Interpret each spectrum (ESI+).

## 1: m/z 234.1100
176.070 <2.3> 186.184 <2.2> 204.065 <69.7>(C11H10NO3+ (C2H6 lost)) 217.085 <2.8> 219.088 <100.0>(C12H13NO3+•) 220.096 <2.7> 234.111 <66.5>(precursor)
ID: Ion C13H16NO3+, likely [M+H]+ of C13H15NO3; structure open. tR 5.8 min.
Chance of each structure for C13H15NO3 [M+H]+: 5,8-Dimethoxy-1,4-dimethylquinolin-2(1H)-one, COc1ccc(OC)c2c1c(C)cc(=O)n2C 0.16; 2,5,8-trimethoxy-4-methylquinoline, COc1cc(C)c2c(OC)ccc(OC)c2n1 0.08; something else 0.76

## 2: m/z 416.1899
89.060 <50.4>(C4H9O2+) 117.054 <100.0>(C5H9O3+) 118.057 <13.2> 133.085 <35.0>(C6H13O3+) 205.085 <12.0>(C12H13O3+) 215.106 <12.9>(C14H15O2+) 217.084 <12.0>(C13H13O3+) 219.100 <12.2>(C13H15O3+)
257.115 <15.6>(C16H17O3+) 261.111 <11.6> 275.089 <12.1> 275.126 <12.9>(C16H19O4+) 285.110 <11.4>(C17H17O4+) 289.105 <11.7>(C16H17O5+) 293.134 <13.6> 303.119 <11.1>
307.116 <13.7>(C16H19O6+) 307.151 <14.7> 317.137 <14.8>(C18H21O5+ (CH9NO4 lost)) 321.132 <30.5>(C17H21O6+ (C2H9NO3 lost)) 331.115 <10.3>(C18H19O6+ (CH11NO3 lost)) 335.112 <13.9>(C17H19O7+ (C2H11NO2 lost)) 335.148 <14.3>(C18H23O6+ (CH7NO3 lost)) 349.127 <26.1>(C18H21O7+ (CH9NO2 lost))
353.158 <12.9>(C18H25O7+ (CH5NO2 lost)) 363.143 <37.5>(C19H23O7+ (2 H2O + NH3 lost)) 367.139 <12.3>(C18H23O8+ (CH7NO lost)) 381.152 <54.6>(C19H25O8+ (H2O + NH3 lost))
ID: Ion C19H30NO9+, likely [M+NH4]+ of C19H26O9; structure open. tR 5.6 min.

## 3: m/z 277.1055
105.069 <2.4>(C8H9+) 145.064 <3.5> 145.101 <3.1> 147.116 <9.9> 157.101 <2.7> 159.116 <18.1>(C12H15+) 161.095 <2.1> 171.116 <3.1>(C13H15+)
173.059 <8.3>(C11H9O2+) 173.095 <13.8>(C12H13O+) 175.075 <2.2>(C11H11O2+) 185.095 <2.6>(C13H13O+ (C2H4O4 lost)) 187.111 <35.8>(C13H15O+ (C2H2O4 lost)) 189.127 <13.0> 191.033 <10.4> 191.069 <2.4>
199.074 <2.0> 203.068 <2.4> 213.091 <6.6> 215.106 <33.1>(C14H15O2+ (CH2O3 lost)) 217.049 <7.4> 217.085 <8.1> 217.122 <2.1> 231.101 <6.4>(C14H15O3+ (CH2O2 lost))
233.117 <3.1>(C14H17O3+ (CO2 lost)) 241.085 <10.5>(C15H13O3+ (2 H2O lost)) 259.095 <100.0>(C15H15O4+ (H2O lost)) 277.106 <69.1>(precursor)
ID: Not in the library, but it fragments like 8,9-epoxy-14-oxo-germacra-1,10E,4,5Z,7,11-trienolide (C=C1C(=O)OC2C=C(C)CCC=C(C=O)C3OC3C12) offset by +15.9949 = +O. Likely C15H16O5, observed as [M+H]+. The link is tentative. tR 5.3 min.

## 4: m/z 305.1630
262.109 <0.6> 275.116 <10.7>(C18H15N2O+ (C2H6 lost)) 288.136 <0.5> 289.132 <0.7>(C19H17N2O+ (CH4 lost)) 290.140 <11.0>(C19H18N2O+•) 305.163 <100.0>(precursor)
ID: Ion C20H21N2O+, likely [M+H]+ of C20H20N2O; structure open. tR 7.4 min.
Chance of each structure for C20H20N2O [M+H]+: Cc1coc2c3ccc4c(c3c3[nH]cnc3c12)CCCC4(C)C 0.12; something else 0.88

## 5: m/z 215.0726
75.044 <16.5>(C3H7O2+) 95.049 <0.6> 108.056 <0.9> 109.064 <0.7> 121.064 <21.9>(C8H9O+ (C2H6O2S lost)) 136.051 <7.9>(C8H8O2+•) 137.059 <3.4>(C8H9O2+ (C2H6OS lost)) 141.036 <3.1>(C7H9OS+ (C3H6O2 lost))
155.034 <0.8> 155.069 <0.9>(C8H11O3+ (C2H4S lost)) 167.052 <21.6>(C9H11OS+ (CH4O2 lost)) 168.023 <2.6>(C8H8O2S+•) 169.031 <14.4>(C8H9O2S+ (C2H6O lost)) 183.047 <11.3>(C9H11O2S+ (CH4O lost)) 198.147 <1.5> 215.073 <100.0>(precursor)
ID: Ion C10H15O3S+, likely [M+H]+ of C10H14O3S; structure open. tR 4.6 min.
Chance of each structure for C10H14O3S [M+H]+: COC(OC)c1ccc(S(C)=O)cc1 (in silico) 0.14; something else 0.86

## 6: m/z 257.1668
75.001 <0.5> 83.085 <3.0>(C6H11+) 93.011 <15.0> 175.089 <24.2>(C7H15N2OS+ (C6H10 lost)) 239.069 <5.2> 257.167 <100.0>(precursor)
ID: Ion C13H25N2OS+, likely [M+H]+ of C13H24N2OS; structure open. tR 7.0 min.

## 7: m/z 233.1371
83.049 <16.8>(C5H7O+) 95.085 <4.7>(C7H11+) 97.064 <11.6>(C6H9O+) 101.059 <9.6>(C5H9O2+) 105.069 <10.3>(C8H9+) 111.044 <91.7>(C6H7O2+) 115.075 <75.2>(C6H11O2+) 123.080 <38.6>(C8H11O+)
129.054 <49.1>(C6H9O3+) 133.064 <5.2>(C9H9O+) 143.070 <77.6>(C7H11O3+ (C4H10O2 lost)) 145.101 <2.2> 151.075 <94.4>(C9H11O2+ (C2H10O3 lost)) 161.080 <100.0>(C7H13O4+ (C4H8O lost)) 173.059 <2.1> 173.095 <2.3>
183.101 <17.0>(C10H15O3+ (CH6O2 lost)) 215.126 <2.0>
ID: Ion C11H21O5+, likely [M+H]+ of C11H20O5; structure open. Class: Hydroxy acids and derivatives. tR 5.6 min.
Chance of each structure for C11H20O5 [M+H]+: 6-O-(4-hydroxybutyl) 1-O-methyl hexanedioate, COC(=O)CCCCC(=O)OCCCCO 0.15; 7-(4-hydroxybutoxy)-7-oxoheptanoic acid, O=C(O)CCCCCC(=O)OCCCCO 0.09; 7-(3-hydroxybutoxy)-7-oxoheptanoic acid, CC(O)CCOC(=O)CCCCCC(=O)O 0.04; something else 0.72

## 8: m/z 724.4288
87.044 <7.1>(C4H7O2+) 89.059 <34.7>(C4H9O2+) 117.054 <100.0>(C5H9O3+) 133.085 <24.4>(C6H13O3+) 161.080 <3.7> 177.111 <2.4>
ID: Ion C31H66NO17+, likely [M+NH4]+ of C31H62O17; structure open. Class: Carboxylic acids and derivatives. tR 5.5 min.
Chance of each structure for C31H62O17 [M+NH4]+: COC(=O)COCCOCCOCCOCCOCCOCCOCCOCCOCCOCCOCCOCCOCCOCCO 0.44; O=C(O)CCOCCOCCOCCOCCOCCOCCOCCOCCOCCOCCOCCOCCOCCOCCO 0.09; something else 0.47

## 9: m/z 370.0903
247.096 <2.4> 271.132 <2.9> 279.052 <3.2> 280.060 <3.6> 289.105 <4.6> 289.142 <4.1> 292.059 <8.8>(C17H10NO4+ (C2H6O3 lost)) 293.066 <7.9>
294.038 <12.1> 294.074 <7.0>(C17H12NO4+ (C2H4O3 lost)) 295.082 <2.6> 307.116 <3.8> 308.054 <2.5> 308.089 <25.1>(C18H14NO4+ (CH2O3 lost)) 309.061 <100.0>(C17H11NO5+•) 311.078 <3.8>
317.099 <4.1> 317.136 <3.7> 324.085 <82.0>(C18H14NO5+ (CH2O2 lost)) 326.101 <27.7>(C18H16NO5+ (CO2 lost)) 335.111 <7.3> 335.147 <4.0> 352.080 <49.0>(C19H14NO6+ (H2O lost)) 353.121 <5.5>
353.159 <3.4> 370.091 <18.8>(precursor)
ID: Ion C19H16NO7+, likely [M+H]+ of C19H15NO7; structure open. tR 4.2 min.

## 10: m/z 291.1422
87.044 <71.9>(C4H7O2+) 101.059 <100.0>(C5H9O2+) 105.054 <2.8> 119.070 <57.7>(C5H11O3+) 143.085 <3.6> 145.101 <2.5> 155.069 <16.5>(C8H11O3+) 171.080 <2.8>
173.080 <5.3>(C8H13O4+) 175.111 <2.4> 185.096 <2.4> 187.111 <2.3> 191.106 <2.7> 199.110 <3.1> 203.069 <3.2> 203.105 <4.8>
205.106 <3.4> 217.085 <3.2> 231.028 <4.1> 231.065 <5.4> 231.100 <10.0> 245.115 <5.3> 245.153 <2.9> 255.101 <2.8>
259.059 <4.1> 259.095 <2.6> 273.076 <2.3> 273.112 <4.0>
ID: Ion C13H23O7+, likely [M+H]+ of C13H22O7; structure open. tR 6.2 min.

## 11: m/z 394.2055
87.044 <93.4>(C4H7O2+) 101.059 <54.0>(C5H9O2+) 105.054 <7.7>(C4H9O3+) 119.070 <55.1>(C5H11O3+) 155.070 <100.0>(C8H11O3+) 173.080 <40.0>(C8H13O4+) 187.096 <13.4>(C9H15O4+) 191.091 <12.4>(C8H15O5+)
205.106 <46.1>(C9H17O5+) 241.107 <6.2> 259.116 <20.4>(C12H19O6+) 273.135 <2.1> 291.142 <18.1>(C13H23O7+) 299.127 <2.2> 331.153 <2.1> 341.175 <2.6>
359.147 <7.1> 359.185 <7.0> 377.155 <5.1> 377.198 <3.4>
ID: Ion C17H32NO9+, likely [M+NH4]+ of C17H28O9; structure open. Class: Carboxylic acids and derivatives. tR 7.5 min.

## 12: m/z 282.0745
175.098 <0.8> 206.059 <0.5> 207.067 <13.2>(C14H9NO+•) 235.062 <1.7> 236.070 <0.9>(C15H10NO2+ (CH2O2 lost)) 237.078 <1.0> 264.064 <4.1>(C16H10NO3+ (H2O lost)) 265.072 <17.8>(C16H11NO3+•)
266.986 <0.8> 282.075 <100.0>(precursor)
ID: Ion C16H12NO4+, likely [M+H]+ of C16H11NO4; structure open. tR 5.3 min.

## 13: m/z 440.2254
97.065 <26.6>(C6H9O+) 115.075 <100.0>(C6H11O2+) 117.091 <18.1>(C6H13O2+) 151.075 <9.9>(C9H11O2+) 159.116 <7.9>(C12H15+) 241.122 <7.3>(C16H17O2+) 243.102 <6.9> 257.116 <6.8>
257.153 <8.3>(C17H21O2+) 285.146 <9.6> 313.144 <8.1> 313.179 <9.7>(C20H25O3+) 317.173 <8.3>(C19H25O4+) 327.122 <8.0>(C19H19O5+) 327.158 <8.3>(C20H23O4+) 331.150 <8.0>
341.174 <7.2>(C21H25O4+ (CH9NO4 lost)) 345.131 <10.9>(C19H21O6+ (C3H13NO2 lost)) 345.169 <22.3>(C20H25O5+ (C2H9NO3 lost)) 359.146 <11.3>(C20H23O6+ (C2H11NO2 lost)) 359.185 <18.8>(C21H27O5+ (CH7NO3 lost)) 373.164 <29.7>(C21H25O6+ (CH9NO2 lost)) 377.155 <8.1> 377.196 <26.4>
387.180 <9.6>(C22H27O6+ (2 H2O + NH3 lost)) 391.137 <7.4> 405.145 <10.0> 405.189 <29.0>(C22H29O7+ (H2O + NH3 lost))
ID: Ion C22H34NO8+, likely [M+NH4]+ of C22H30O8; structure open. tR 7.2 min.

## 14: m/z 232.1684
150.037 <2.1> 174.127 <100.0>(C12H16N+ (C3H6O lost)) 190.049 <12.3> 208.954 <2.9> 218.044 <2.6> 232.169 <28.2>(precursor)
ID: Ion C15H22NO+, likely [M+H]+ of C15H21NO; structure open. tR 4.9 min.
Chance of each structure for C15H21NO [M+H]+: 1-(1-benzyl-5-methylpyrrolidin-2-yl)propan-2-one, CC(=O)CC1CCC(C)N1Cc1ccccc1 0.10; something else 0.90

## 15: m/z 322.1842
83.049 <44.9>(C5H7O+) 87.044 <18.8>(C4H7O2+) 98.920 <2.2> 101.059 <100.0>(C5H9O2+) 115.075 <2.4> 119.070 <41.9>(C5H11O3+) 169.086 <16.9>(C9H13O3+) 187.095 <10.5>(C9H15O4+)
201.111 <11.4>(C10H17O4+) 205.106 <4.1>(C9H17O5+) 219.122 <3.7> 245.116 <3.1> 259.096 <2.0> 259.130 <2.6> 304.152 <3.9> 305.136 <2.6>
307.045 <3.6>
ID: Ion C14H28NO7+, likely [M+NH4]+ of C14H24O7; structure open. tR 7.0 min.

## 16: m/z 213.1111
83.085 <7.0>(C6H11+) 84.959 <2.7> 88.075 <2.5> 93.070 <3.4> 97.064 <2.3> 107.085 <3.4> 109.101 <3.0> 111.080 <41.2>(C7H11O+)
121.101 <3.6> 135.080 <7.1>(C9H11O+ (C2H6O3 lost)) 137.095 <4.0> 139.075 <100.0>(C8H11O2+ (C3H6O2 lost)) 143.033 <3.4> 149.132 <2.7> 153.054 <4.5>(C8H9O3+ (C3H8O lost)) 153.090 <4.4>(C9H13O2+ (C2H4O2 lost))
157.049 <4.1>(C7H9O4+ (C4H8 lost)) 163.075 <5.0>(C10H11O2+ (CH6O2 lost)) 181.085 <4.2>(C10H13O3+ (CH4O lost)) 195.137 <2.6> 199.096 <13.5>(C10H15O4+ (CH2 lost)) 213.111 <15.4>(precursor)
ID: Composition C11H17O4+; not identified further. tR 6.7 min.

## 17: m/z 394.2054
111.043 <8.4>(C6H7O2+) 155.070 <41.4>(C8H11O3+) 173.080 <10.0>(C8H13O4+) 187.096 <100.0>(C9H15O4+) 217.106 <55.3>(C10H17O5+) 299.125 <3.2> 331.152 <2.7> 359.170 <11.6>(C17H27O8+ (H2O + NH3 lost))
377.158 <3.7>
ID: Ion C17H32NO9+, likely [M+NH4]+ of C17H28O9; structure open. Class: Carboxylic acids and derivatives. tR 6.9 min.
Chance of each structure for C17H28O9 [M+NH4]+: COC(=O)CCCCC(=O)OCCOCCOC(=O)CCCCC(=O)O (in silico) 0.14; something else 0.86

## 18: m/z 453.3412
84.959 <1.4> 91.044 <1.6> 96.080 <14.2>(C6H10N+) 109.064 <1.7> 113.107 <9.8>(C6H13N2+) 114.091 <35.2>(C6H12NO+) 115.075 <1.8> 138.827 <1.9>
179.880 <1.5> 208.180 <5.7>(C12H22N3+) 209.164 <34.6>(C12H21N2O+) 226.191 <11.7> 227.173 <6.5> 228.159 <10.4>(C12H22NO3+) 322.248 <31.3>(C18H32N3O2+) 339.273 <8.1>(C18H35N4O2+)
340.258 <3.5>(C18H34N3O3+) 435.331 <61.4>(C24H43N4O3+ (H2O lost)) 453.341 <100.0>(precursor)
ID: Composition C24H45N4O4+; not identified further. Class: Lactams. tR 4.3 min.

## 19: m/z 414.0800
287.126 <3.6> 294.074 <4.0>(C17H12NO4+) 301.105 <4.6> 306.038 <3.8> 307.082 <11.0>(C18H13NO4+•) 308.053 <10.6>(C17H10NO5+) 310.069 <10.9>(C17H12NO5+) 315.121 <3.7>
319.116 <5.1> 320.053 <3.7> 333.132 <6.3> 335.040 <14.9> 337.056 <14.7>(C18H11NO6+•) 338.100 <18.1> 339.035 <6.5> 350.064 <34.4>(C19H12NO6+ (CH2O2 + H2O lost))
351.142 <5.2> 352.080 <100.0>(C19H14NO6+ (CH2O3 lost)) 361.126 <8.1> 368.076 <4.1>(C19H14NO7+ (CH2O2 lost)) 370.090 <8.6>(C19H16NO7+ (CO2 lost)) 378.059 <9.9>(C20H12NO7+ (2 H2O lost)) 379.098 <3.5> 379.136 <7.4>
379.175 <3.5> 396.070 <96.1>(C20H14NO8+ (H2O lost)) 397.146 <4.8> 414.078 <12.7>(precursor)
ID: Precursor ion composition C20H16NO9+; no structure assigned. tR 4.7 min.

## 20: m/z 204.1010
112.047 <3.2> 137.059 <4.7>(C8H9O2+ (C4H5N lost)) 141.091 <5.0> 161.083 <8.7> 162.054 <36.9>(C9H8NO2+ (C3H6 lost)) 169.085 <2.6> 176.106 <100.0>(C11H14NO+ (CO lost)) 187.096 <3.8>
189.078 <66.2>(C11H11NO2+•) 190.049 <13.1> 204.101 <83.3>(precursor)
ID: Composition C12H14NO2+; not identified further. tR 4.3 min.

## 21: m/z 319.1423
91.054 <1.1> 185.094 <1.0> 227.106 <1.1> 241.084 <1.3> 245.116 <1.1> 259.060 <1.2> 259.094 <2.9> 259.131 <3.0>
273.147 <2.9> 275.117 <3.9>(C18H15N2O+ (C2H4O lost)) 276.125 <4.3> 287.091 <1.0> 287.117 <8.9>(C19H15N2O+ (CH4O lost)) 289.132 <5.5>(C19H17N2O+ (CH2O lost)) 290.139 <11.5>(C19H18N2O+•) 291.148 <7.0>(C19H19N2O+ (CO lost))
301.138 <2.9> 302.246 <1.6> 304.119 <49.2>(C19H16N2O2+•) 304.154 <2.8> 319.143 <100.0>(precursor)
ID: Composition C20H19N2O2+; not identified further. tR 6.9 min.

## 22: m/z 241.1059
121.064 <3.8> 135.079 <2.4> 139.075 <60.4>(C8H11O2+) 163.075 <15.7>(C10H11O2+ (C2H6O3 lost)) 167.069 <4.1>(C9H11O3+ (C3H6O2 lost)) 181.051 <4.8> 181.085 <100.0>(C10H13O3+ (C2H4O2 lost)) 209.044 <2.7>
209.080 <11.7>(C11H13O4+ (CH4O lost)) 241.106 <9.7>(precursor)
ID: Composition C12H17O5+; not identified further. tR 4.5 min.

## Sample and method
Source given for the study: environmental samples
Instrument: Q Exactive
Extract: solid phase extraction (PPL), methanol
Material: soil dissolved organic matter
Method: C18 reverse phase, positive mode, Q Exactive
Setting: Amazon rain-forest soil
Project: Soil DOM
